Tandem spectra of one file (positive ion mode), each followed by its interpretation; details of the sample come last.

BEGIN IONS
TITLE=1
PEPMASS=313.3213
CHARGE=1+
130.1592 20
142.1592 485 C9H20N+
172.1698 598 C10H22NO+
184.1697 18
239.1185 18
278.2198 75
295.2469 19
296.2306 27
313.3216 999 C19H41N2O+ precursor
END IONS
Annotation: Ion C19H41N2O+, likely [M+H]+ of C19H40N2O; structure open. Class: Carboxylic acids and derivatives. Eluted at 548 s.
Possible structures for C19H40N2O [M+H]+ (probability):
0.10 CCCCCCCCNCCC(=O)NCCCCCCCC (in silico)
0.90 something else

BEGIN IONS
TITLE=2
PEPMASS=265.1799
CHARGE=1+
119.0855 34
131.0855 45 C10H11+
145.1012 240 C11H13+
159.1169 225 C12H15+
163.1117 33
191.1066 149 C12H15O2+ loss of C4H10O
201.1637 256 C15H21+ loss of CH2O2 + H2O
205.1223 96 C13H17O2+ loss of C3H8O
219.1743 54 C15H23O+ loss of CH2O2
247.1693 999 C16H23O2+ loss of H2O
265.1801 44 C16H25O3+ precursor
END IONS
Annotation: Ion formula C16H25O3+; adduct and structure open. Eluted at 563 s.

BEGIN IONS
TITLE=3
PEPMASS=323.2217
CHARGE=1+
79.0544 184 C6H7+
81.0700 227 C6H9+
91.0542 367 C7H7+
93.0699 230 C7H9+
95.0855 158 C7H11+
99.0804 112 C6H11O+
105.0699 301 C8H9+
107.0855 187 C8H11+
119.0855 377 C9H11+
121.1011 485 C9H13+
131.0855 315 C10H11+
133.1011 999 C10H13+
135.1167 297 C10H15+
145.1012 278 C11H13+
147.1168 674 C11H15+
157.1012 178 C12H13+
171.1168 286 C13H15+
189.1636 110 C14H21+
203.1794 215 C15H23+
213.1637 749 C16H21+
231.1744 781 C16H23O+ loss of C3H8O3
323.2217 419 C19H31O4+ precursor
END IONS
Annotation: Ion formula C19H31O4+; adduct and structure open. Eluted at 547 s.

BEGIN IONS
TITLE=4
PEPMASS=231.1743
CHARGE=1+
81.0701 55 C6H9+
91.0542 123 C7H7+
93.0699 40 C7H9+
95.0856 43 C7H11+
105.0699 171 C8H9+
117.0699 54 C9H9+
119.0856 117 C9H11+
121.1012 79 C9H13+
131.0856 151 C10H11+
133.1012 262 C10H13+ loss of C6H10O
135.1168 44 C10H15+ loss of C6H8O
143.0856 43 C11H11+ loss of C5H12O
145.1012 135 C11H13+ loss of C5H10O
147.1168 275 C11H15+ loss of C5H8O
149.0962 35 C10H13O+ loss of C6H10
157.1013 77 C12H13+ loss of C4H10O
171.1169 137 C13H15+ loss of C3H8O
185.1325 53 C14H17+ loss of C2H6O
187.1481 58 C14H19+ loss of C2H4O
203.1795 35 C15H23+ loss of CO
213.1638 479 C16H21+ loss of H2O
231.1745 999 C16H23O+ precursor
END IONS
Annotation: Ion formula C16H23O+; adduct and structure open. Eluted at 548 s.

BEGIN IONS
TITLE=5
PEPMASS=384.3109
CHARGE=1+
81.0701 220 C6H9+
93.0699 154 C7H9+
95.0855 257 C7H11+
105.0699 126 C8H9+
107.0855 187 C8H11+
109.1012 190 C8H13+
119.0855 159 C9H11+
121.1012 194 C9H13+
131.0855 176 C10H11+
133.1012 149 C10H13+
135.1168 126 C10H15+
145.1012 284 C11H13+
159.1169 155 C12H15+
240.1958 145 C14H26NO2+
259.2081 133
275.2370 273 C19H31O+
313.2526 345 C22H33O+ loss of H9NO3
330.2791 128 C22H36NO+ loss of 3 H2O
331.2632 999 C22H35O2+ loss of 2 H2O + NH3
348.2906 249 C22H38NO2+ loss of 2 H2O
349.2737 200 C22H37O3+ loss of H2O + NH3
366.3004 279 C22H40NO3+ loss of H2O
END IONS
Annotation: Ion formula C22H42NO4+; adduct and structure open. Eluted at 553 s.

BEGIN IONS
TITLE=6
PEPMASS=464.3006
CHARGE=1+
93.0699 301 C7H9+
95.0855 361 C7H11+
106.0499 552 C3H8NO3+
107.0855 628 C8H11+
109.1012 999 C8H13+
121.1011 781 C9H13+
133.1011 433 C10H13+
135.0804 301 C9H11O+
135.1167 917 C10H15+
145.1011 420 C11H13+
147.1168 453 C11H15+
151.1117 729 C10H15O+
159.1168 613 C12H15+
161.1324 288 C12H17+
171.1168 543 C13H15+
173.1325 419 C13H17+
185.1324 568 C14H17+
214.1436 326 C11H20NO3+
241.1951 401 C18H25+
346.2376 321 C21H32NO3+
428.2795 701 C26H38NO4+ loss of 2 H2O
446.2899 427 C26H40NO5+ loss of H2O
END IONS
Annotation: Ion formula C26H42NO6+; adduct and structure open. Eluted at 555 s.

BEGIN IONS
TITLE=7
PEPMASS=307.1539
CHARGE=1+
93.0700 165 C7H9+
95.0492 277 C6H7O+
105.0700 161 C8H9+
107.0855 236 C8H11+
109.1013 223 C8H13+
119.0856 171 C9H11+
125.0962 189 C8H13O+
135.0805 237 C9H11O+
137.0961 305 C9H13O+
153.0911 289 C9H13O2+
173.0961 197 C12H13O+
179.0704 627 C10H11O3+
181.0860 419 C10H13O3+
187.1119 332 C13H15O+
215.1069 612 C14H15O2+ loss of C3H8O3
229.1225 213 C15H17O2+ loss of C2H6O3
233.0809 454 C13H13O4+ loss of C4H10O
233.1169 151 C14H17O3+ loss of C3H6O2
257.1172 234 C16H17O3+ loss of CH6O2
275.1280 999 C16H19O4+ loss of CH4O
289.1801 246
307.1537 438 C17H23O5+ precursor
END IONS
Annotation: Ion C17H23O5+, likely [M+H]+ of C17H22O5; structure open. Eluted at 559 s.

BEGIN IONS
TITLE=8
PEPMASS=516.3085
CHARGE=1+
86.0966 205 C5H12N+
104.1070 868 C5H14NO+
124.9999 87 C2H6O4P+
184.0734 999 C5H15NO4P+
498.2982 73 C26H45NO6P+ loss of H2O
516.3088 156 C26H47NO7P+ precursor
END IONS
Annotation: LPC 18:4, C26H46NO7P, [M+H]+; lysophosphatidylcholine by its class-specific fragments. Double-bond position and branching are not determined. Eluted at 561 s.

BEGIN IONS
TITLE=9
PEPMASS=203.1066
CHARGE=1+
105.0698 64 C8H9+ loss of C5H6O2
115.0543 93 C9H7+ loss of C4H8O2
117.0697 114 C9H9+ loss of C4H6O2
119.0858 102 C9H11+ loss of C4H4O2
128.0621 787 C10H8+•
129.0700 112 C10H9+ loss of C3H6O2
133.1013 87 C10H13+ loss of C3H2O2
142.0778 65
143.0491 137 C10H7O+ loss of C3H8O
143.0857 999 C11H11+ loss of C2H4O2
145.0651 177 C10H9O+ loss of C3H6O
145.1010 62 C11H13+ loss of C2H2O2
147.0810 66 C10H11O+ loss of C3H4O
153.0702 122 C12H9+ loss of CH6O2
157.1014 94 C12H13+ loss of CH2O2
161.0962 140 C11H13O+ loss of C2H2O
161.1326 132
171.0805 639 C12H11O+ loss of CH4O
173.0599 63 C11H9O2+ loss of C2H6
175.1119 101 C12H15O+ loss of CO
188.0830 155 C12H12O2+•
203.1066 922 C13H15O2+ precursor
END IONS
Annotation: Ion formula C13H15O2+; adduct and structure open. Eluted at 565 s.

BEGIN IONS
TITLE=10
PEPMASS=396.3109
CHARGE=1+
81.0700 33 C6H9+
93.0699 20
95.0855 31 C7H11+
107.0856 28 C8H11+
109.1013 20
121.1012 21
128.0707 27 C6H10NO2+
298.2014 29 C16H28NO4+ loss of C7H14
301.1795 20
318.2792 204 C21H36NO+ loss of C2H6O3
336.2898 68 C21H38NO2+ loss of C2H4O2
347.1855 39
360.2900 132 C23H38NO2+ loss of 2 H2O
361.2011 29
378.3005 663 C23H40NO3+ loss of H2O
379.2152 24
396.3111 999 C23H42NO4+ precursor
END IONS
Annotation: Ion formula C23H42NO4+; adduct and structure open. Eluted at 553 s.

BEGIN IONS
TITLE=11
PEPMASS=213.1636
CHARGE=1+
79.0545 15 C6H7+
81.0700 27 C6H9+
88.0759 15
91.0542 21 C7H7+
93.0700 20 C7H9+
95.0856 29 C7H11+
105.0699 12 C8H9+
107.0856 18 C8H11+
117.0699 40 C9H9+ loss of C7H12
119.0856 26 C9H11+ loss of C7H10
121.1014 22 C9H13+ loss of C7H8
129.0700 47 C10H9+ loss of C6H12
131.0856 137 C10H11+ loss of C6H10
133.1011 35 C10H13+ loss of C6H8
135.1167 13 C10H15+ loss of C6H6
143.0856 50 C11H11+ loss of C5H10
145.1013 101 C11H13+ loss of C5H8
157.1014 108 C12H13+ loss of C4H8
159.1169 32 C12H15+ loss of C4H6
171.1169 226 C13H15+ loss of C3H6
185.1326 59 C14H17+ loss of C2H4
213.1638 999 C16H21+ precursor
END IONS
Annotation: Ion formula C16H21+; adduct and structure open. Eluted at 549 s.

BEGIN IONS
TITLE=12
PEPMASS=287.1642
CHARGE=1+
83.0494 155 C5H7O+
93.0700 71 C7H9+
105.0700 81 C8H9+
109.0650 75 C7H9O+
121.0650 116 C8H9O+
121.1012 118 C9H13+
133.1012 108 C10H13+
145.1013 75 C11H13+
149.0963 326 C10H13O+
157.1013 100 C12H13+
159.1171 148 C12H15+
179.1070 75 C11H15O2+
183.1170 95 C14H15+
187.1120 347 C13H15O+
201.1275 137 C14H17O+ loss of C4H6O2
211.1120 95 C15H15O+ loss of C3H8O2
227.1434 146 C16H19O+ loss of C2H4O2
229.1225 999 C15H17O2+ loss of C3H6O
241.1631 84
245.1538 95 C16H21O2+ loss of C2H2O
269.1541 201 C18H21O2+ loss of H2O
287.1645 890 C18H23O3+ precursor
END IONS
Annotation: Ion formula C18H23O3+; adduct and structure open. Eluted at 564 s.

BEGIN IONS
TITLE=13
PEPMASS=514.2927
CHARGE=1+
86.0964 287 C5H12N+
104.1068 999 C5H14NO+
124.9996 126 C2H6O4P+
184.0730 938 C5H15NO4P+
496.2817 45 C26H43NO6P+ loss of H2O
514.2920 78 C26H45NO7P+ precursor
END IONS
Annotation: [M+H]+ of LPC 18:5, C26H44NO7P (rule-based lipid annotation). The chain is known only by its carbons and double bonds. Eluted at 551 s.

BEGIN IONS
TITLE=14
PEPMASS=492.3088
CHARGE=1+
86.0965 194 C5H12N+
104.1070 876 C5H14NO+
124.9998 84 C2H6O4P+
184.0734 999 C5H15NO4P+
474.2978 77 C24H45NO6P+ loss of H2O
END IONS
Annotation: [M+H]+ of LPC 16:2, C24H46NO7P (rule-based lipid annotation). Eluted at 561 s.

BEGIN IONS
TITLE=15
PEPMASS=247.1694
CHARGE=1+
85.0286 101 C4H5O2+
105.0700 79 C8H9+
107.0857 73 C8H11+
119.0856 119 C9H11+
124.0871 472
131.0856 139 C10H11+
133.1014 94 C10H13+
145.1013 519 C11H13+
159.1170 462 C12H15+ loss of C4H8O2
163.1118 67 C11H15O+ loss of C5H8O
173.0963 110 C12H13O+ loss of C4H10O
173.1327 98 C13H17+ loss of C3H6O2
187.1118 135 C13H15O+ loss of C3H8O
191.1068 247 C12H15O2+ loss of C4H8
201.1276 66 C14H17O+ loss of C2H6O
201.1638 379 C15H21+ loss of CH2O2
205.1225 144 C13H17O2+ loss of C3H6
215.1069 99
219.1744 88 C15H23O+ loss of CO
229.1229 126
229.1585 95 C16H21O+ loss of H2O
247.1693 999 C16H23O2+ precursor
END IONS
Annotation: Ion formula C16H23O2+; adduct and structure open. Eluted at 563 s.

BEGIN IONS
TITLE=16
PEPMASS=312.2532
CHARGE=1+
81.0701 435 C6H9+
95.0856 125 C7H11+
107.0856 170 C8H11+
119.0857 150 C9H11+
121.1012 115 C9H13+
123.0804 138 C8H11O+
133.1013 111 C10H13+
149.0236 160
163.0753 118 C10H11O2+
199.0523 118
210.1208 130
231.1747 152 C16H23O+ loss of C2H11NO2
238.1156 112
241.1589 122
245.0133 294
249.1850 120 C16H25O2+ loss of C2H9NO
259.1696 360
277.1806 202
277.2163 999 C18H29O2+ loss of H2O + NH3
281.0344 163
294.2432 321 C18H32NO2+ loss of H2O
295.2270 425 C18H31O3+ loss of NH3
END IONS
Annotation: Ion formula C18H34NO3+; adduct and structure open. Eluted at 552 s.

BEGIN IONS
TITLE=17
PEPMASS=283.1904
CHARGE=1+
81.0701 243 C6H9+
91.0543 536 C7H7+
93.0699 235 C7H9+
95.0856 168 C7H11+
99.0442 252 C5H7O2+
105.0700 248 C8H9+
107.0856 209 C8H11+
117.0698 326 C9H9+
119.0856 266 C9H11+
121.0648 372 C8H9O+
131.0855 236 C10H11+
141.0700 476 C11H9+
145.1016 201 C11H13+
149.0962 550 C10H13O+
157.1011 287
159.1170 445
173.1325 192 C13H17+
183.1170 999 C14H15+
201.1275 752 C14H17O+ loss of C2H10O3
209.0596 200
219.1382 867 C14H19O2+ loss of C2H8O2
265.1804 775 C16H25O3+ loss of H2O
END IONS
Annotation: Ion C16H27O4+, likely [M+H]+ of C16H26O4; structure open. Eluted at 552 s.

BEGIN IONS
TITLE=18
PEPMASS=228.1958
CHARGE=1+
81.0700 393 C6H9+
83.0856 322 C6H11+
93.0699 127 C7H9+
95.0855 999 C7H11+
97.0647 87 C6H9O+
97.1011 265 C7H13+
105.0698 75 C8H9+
107.0855 79 C8H11+
109.1011 638 C8H13+
111.0803 105 C7H11O+
119.0855 195 C9H11+
123.1167 83 C9H15+
133.1011 230 C10H13+ loss of C3H13NO2
135.1167 67 C10H15+ loss of C3H11NO2
137.0960 88
147.1167 130 C11H15+ loss of C2H11NO2
149.1324 73 C11H17+ loss of C2H9NO2
151.1480 105 C11H19+ loss of C2H7NO2
175.1480 696 C13H19+ loss of 2 H2O + NH3
193.1585 287 C13H21O+ loss of H2O + NH3
211.1693 87 C13H23O2+ loss of NH3
228.1958 126 C13H26NO2+ precursor
END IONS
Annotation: Ion formula C13H26NO2+; adduct and structure open. Class: Fatty Acyls. Eluted at 552 s.

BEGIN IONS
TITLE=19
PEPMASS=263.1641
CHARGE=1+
81.0701 316 C6H9+
83.0857 999 C6H11+
93.0700 226 C7H9+
97.0649 199 C6H9O+
107.0856 671 C8H11+
109.0648 850 C7H9O+
111.0804 246 C7H11O+
119.0855 193 C9H11+
125.0961 201 C8H13O+
133.1012 215 C10H13+
137.0598 385 C8H9O2+
139.1118 289 C9H15O+
159.1170 231 C12H15+
161.0960 184 C11H13O+
181.1224 283 C11H17O2+ loss of C5H6O
185.1322 196 C14H17+ loss of C2H6O3
203.1068 210 C13H15O2+ loss of C3H8O
203.1430 385 C14H19O+ loss of C2H4O2
205.1224 225 C13H17O2+ loss of C3H6O
221.1536 300 C14H21O2+ loss of C2H2O
245.1537 369 C16H21O2+ loss of H2O
263.1643 592 C16H23O3+ precursor
END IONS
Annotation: Ion formula C16H23O3+; adduct and structure open. Eluted at 552 s.

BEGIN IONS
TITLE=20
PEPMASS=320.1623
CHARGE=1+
81.0701 39
83.0857 44 C6H11+
93.0699 61 C7H9+
95.0856 81 C7H11+
107.0856 110 C8H11+
109.0649 34
119.0856 54 C9H11+
121.1013 43 C9H13+
139.0754 124 C8H11O2+
165.0911 293 C10H13O2+
175.1483 347 C13H19+
185.1326 47 C14H17+
193.0860 38
203.1432 407 C14H19O+
211.0962 62
221.1538 540 C14H21O2+ loss of CH6ClNO2
231.1381 136
249.1487 383
257.1304 845 C14H22ClO2+ loss of CH5NO2
267.1592 414
285.1242 147
303.1357 999 C15H24ClO4+ loss of NH3
END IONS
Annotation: Ion formula C15H27ClNO4+; adduct and structure open. Eluted at 550 s.

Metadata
Source given for the study: Ocean Environmental Samples
MS platform: Q Exactive
Method: Q Exactive
Data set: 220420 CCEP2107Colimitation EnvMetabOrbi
